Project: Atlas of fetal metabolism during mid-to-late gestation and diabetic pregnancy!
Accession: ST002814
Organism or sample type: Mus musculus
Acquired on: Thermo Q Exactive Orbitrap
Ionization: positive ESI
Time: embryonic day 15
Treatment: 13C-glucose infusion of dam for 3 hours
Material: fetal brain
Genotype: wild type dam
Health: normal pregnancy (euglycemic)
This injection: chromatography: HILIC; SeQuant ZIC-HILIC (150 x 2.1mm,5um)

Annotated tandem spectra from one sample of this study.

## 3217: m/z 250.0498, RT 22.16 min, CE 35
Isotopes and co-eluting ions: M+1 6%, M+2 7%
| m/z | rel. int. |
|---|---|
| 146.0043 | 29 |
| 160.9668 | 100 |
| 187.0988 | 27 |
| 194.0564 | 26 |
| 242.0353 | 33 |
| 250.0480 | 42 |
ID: The ion is C7H17KNO4S+. This ion alone may not settle the call.
Peaks:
250.0480 = C7H17KNO4S+ precursor
160.9668 = C3H6KO3S+
146.0043 = C3H9KNOS+

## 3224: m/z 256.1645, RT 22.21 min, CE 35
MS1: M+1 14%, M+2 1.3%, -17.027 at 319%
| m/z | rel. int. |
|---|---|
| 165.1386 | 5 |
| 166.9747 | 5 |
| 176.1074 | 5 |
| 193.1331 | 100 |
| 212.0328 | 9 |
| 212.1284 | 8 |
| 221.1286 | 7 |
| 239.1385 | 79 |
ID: Likely formula C12H18N2O3 ([M+NH4]+, ion C12H22N3O3+).
Peaks:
239.1385 = C12H19N2O3+
221.1286 = C12H17N2O2+
212.1284 = C11H18NO3+
193.1331 = C11H17N2O+
176.1074 = C11H14NO+
165.1386 = C10H17N2+

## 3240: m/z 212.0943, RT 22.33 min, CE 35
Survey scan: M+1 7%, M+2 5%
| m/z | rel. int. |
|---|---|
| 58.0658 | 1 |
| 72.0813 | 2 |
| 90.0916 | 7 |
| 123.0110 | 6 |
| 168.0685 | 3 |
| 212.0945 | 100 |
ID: The ion is C7H18NO4S+. Likely class: Organic sulfonic acids and derivatives.
Peaks:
212.0945 = C7H18NO4S+ precursor
168.0685 = C5H14NO3S+
123.0110 = C3H7O3S+
90.0916 = C4H12NO+
72.0813 = C4H10N+
58.0658 = C3H8N+

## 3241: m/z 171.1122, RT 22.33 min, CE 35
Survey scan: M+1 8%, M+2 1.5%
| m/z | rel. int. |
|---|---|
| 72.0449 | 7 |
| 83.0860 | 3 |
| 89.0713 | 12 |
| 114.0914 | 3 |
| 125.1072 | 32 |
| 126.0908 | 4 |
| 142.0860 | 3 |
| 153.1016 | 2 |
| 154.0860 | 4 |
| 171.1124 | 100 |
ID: The ion is C8H15N2O2+.
Peaks:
171.1124 = C8H15N2O2+ precursor
154.0860 = C8H12NO2+
153.1016 = C8H13N2O+
142.0860 = C7H12NO2+
126.0908 = C7H12NO+
125.1072 = C7H13N2+
114.0914 = C6H12NO+
89.0713 = C3H9N2O+
83.0860 = C6H11+
72.0449 = C3H6NO+
Structure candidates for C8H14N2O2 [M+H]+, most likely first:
1,5-diazecane-2,6-dione, O=C1CCCCNC(=O)CCN1: 10%
something else: 90%

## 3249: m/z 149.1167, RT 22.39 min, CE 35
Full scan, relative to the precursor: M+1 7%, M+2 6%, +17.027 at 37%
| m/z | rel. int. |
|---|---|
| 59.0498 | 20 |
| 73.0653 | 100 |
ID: The ion is C7H17O3+. Likely class: Organooxygen compounds.
Peaks:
73.0653 = C4H9O+
59.0498 = C3H7O+

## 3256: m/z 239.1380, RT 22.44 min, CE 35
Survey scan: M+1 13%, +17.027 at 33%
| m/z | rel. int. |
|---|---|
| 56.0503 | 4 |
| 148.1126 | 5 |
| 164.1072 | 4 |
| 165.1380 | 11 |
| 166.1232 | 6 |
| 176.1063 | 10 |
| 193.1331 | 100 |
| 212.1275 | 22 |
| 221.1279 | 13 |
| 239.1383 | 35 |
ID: The ion is C12H19N2O3+. Likely class: Carboxylic acids and derivatives.
Peaks:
239.1383 = C12H19N2O3+ precursor
221.1279 = C12H17N2O2+
212.1275 = C11H18NO3+
193.1331 = C11H17N2O+
176.1063 = C11H14NO+
166.1232 = C10H16NO+
165.1380 = C10H17N2+
148.1126 = C10H14N+
56.0503 = C3H6N+
Structure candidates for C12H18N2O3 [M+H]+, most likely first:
O=C(O)C1C2CNCC(C2)C2CCCC(=O)N21: 4%
2-amino-6-(2-formyl-5-methylpyrrol-1-yl)hexanoic acid, Cc1ccc(C=O)n1CCCCC(N)C(=O)O (in silico): 4%
O=C(O)C1CC2(CN1)CC1(CCCC1)NC2=O: 3%
something else: 89%

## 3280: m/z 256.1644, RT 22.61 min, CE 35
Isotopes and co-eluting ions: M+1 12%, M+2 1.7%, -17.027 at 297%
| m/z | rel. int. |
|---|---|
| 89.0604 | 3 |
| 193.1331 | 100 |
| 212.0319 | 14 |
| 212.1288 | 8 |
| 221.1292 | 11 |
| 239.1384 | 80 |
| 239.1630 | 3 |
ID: Likely formula C12H18N2O3 ([M+NH4]+, ion C12H22N3O3+).
Peaks:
239.1384 = C12H19N2O3+
221.1292 = C12H17N2O2+
212.1288 = C11H18NO3+
193.1331 = C11H17N2O+

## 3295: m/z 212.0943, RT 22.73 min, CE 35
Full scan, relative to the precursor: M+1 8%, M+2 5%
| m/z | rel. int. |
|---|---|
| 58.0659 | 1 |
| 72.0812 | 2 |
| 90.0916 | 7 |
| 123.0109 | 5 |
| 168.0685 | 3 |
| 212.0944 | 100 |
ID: The ion is C7H18NO4S+. Likely class: Organic sulfonic acids and derivatives.
Peaks:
212.0944 = C7H18NO4S+ precursor
168.0685 = C5H14NO3S+
123.0109 = C3H7O3S+
90.0916 = C4H12NO+
72.0812 = C4H10N+
58.0659 = C3H8N+

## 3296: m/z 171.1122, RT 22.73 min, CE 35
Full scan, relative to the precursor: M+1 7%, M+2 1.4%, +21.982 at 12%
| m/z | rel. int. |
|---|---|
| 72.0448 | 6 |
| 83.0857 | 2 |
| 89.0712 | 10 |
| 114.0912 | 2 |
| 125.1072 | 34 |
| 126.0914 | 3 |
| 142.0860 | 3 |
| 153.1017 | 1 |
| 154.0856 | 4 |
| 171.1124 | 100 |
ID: The ion is C8H15N2O2+.
Peaks:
171.1124 = C8H15N2O2+ precursor
154.0856 = C8H12NO2+
153.1017 = C8H13N2O+
142.0860 = C7H12NO2+
126.0914 = C7H12NO+
125.1072 = C7H13N2+
114.0912 = C6H12NO+
89.0712 = C3H9N2O+
83.0857 = C6H11+
72.0448 = C3H6NO+
Structure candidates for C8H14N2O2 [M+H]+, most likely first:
1,5-diazecane-2,6-dione, O=C1CCCCNC(=O)CCN1: 10%
something else: 90%

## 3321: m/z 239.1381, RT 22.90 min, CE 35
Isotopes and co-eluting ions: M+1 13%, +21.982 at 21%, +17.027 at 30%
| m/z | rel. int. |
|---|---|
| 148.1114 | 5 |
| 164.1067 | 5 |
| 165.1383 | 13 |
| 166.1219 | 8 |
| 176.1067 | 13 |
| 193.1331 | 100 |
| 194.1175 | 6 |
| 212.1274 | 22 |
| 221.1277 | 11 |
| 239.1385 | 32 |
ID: The ion is C12H19N2O3+. Likely class: Carboxylic acids and derivatives.
Peaks:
239.1385 = C12H19N2O3+ precursor
221.1277 = C12H17N2O2+
212.1274 = C11H18NO3+
194.1175 = C11H16NO2+
193.1331 = C11H17N2O+
176.1067 = C11H14NO+
166.1219 = C10H16NO+
165.1383 = C10H17N2+
164.1067 = C10H14NO+
148.1114 = C10H14N+
Structure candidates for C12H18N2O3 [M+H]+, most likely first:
O=C(O)C1C2CNCC(C2)C2CCCC(=O)N21: 4%
2-amino-6-(2-formyl-5-methylpyrrol-1-yl)hexanoic acid, Cc1ccc(C=O)n1CCCCC(N)C(=O)O (in silico): 4%
O=C(O)C1CC2(CN1)CC1(CCCC1)NC2=O: 3%
something else: 89%

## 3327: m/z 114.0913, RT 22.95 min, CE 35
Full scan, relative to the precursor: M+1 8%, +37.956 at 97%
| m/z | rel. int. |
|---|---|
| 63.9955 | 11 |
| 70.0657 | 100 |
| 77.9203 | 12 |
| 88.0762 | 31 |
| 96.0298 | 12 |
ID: The ion is C6H12NO+.
Peaks:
88.0762 = C4H10NO+
70.0657 = C4H8N+
Structure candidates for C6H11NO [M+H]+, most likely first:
2,4,5-trimethyl-2,5-dihydro-1,3-oxazole, CC1=NC(C)OC1C: 26%
something else: 74%

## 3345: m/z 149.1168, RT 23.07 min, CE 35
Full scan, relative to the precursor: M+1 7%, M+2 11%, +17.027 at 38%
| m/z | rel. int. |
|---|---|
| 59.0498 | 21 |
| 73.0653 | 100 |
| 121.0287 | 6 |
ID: Likely formula C7H16O3 ([M+H]+, ion C7H17O3+). Likely class: Organooxygen compounds.
Peaks:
73.0653 = C4H9O+
59.0498 = C3H7O+
Structure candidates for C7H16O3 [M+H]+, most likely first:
1-(1-methoxypropan-2-yloxy)propan-2-ol, COCC(C)OCC(C)O: 21%
2-(2-methoxypropoxy)propan-1-ol, COC(C)COC(C)CO: 3%
something else: 76%
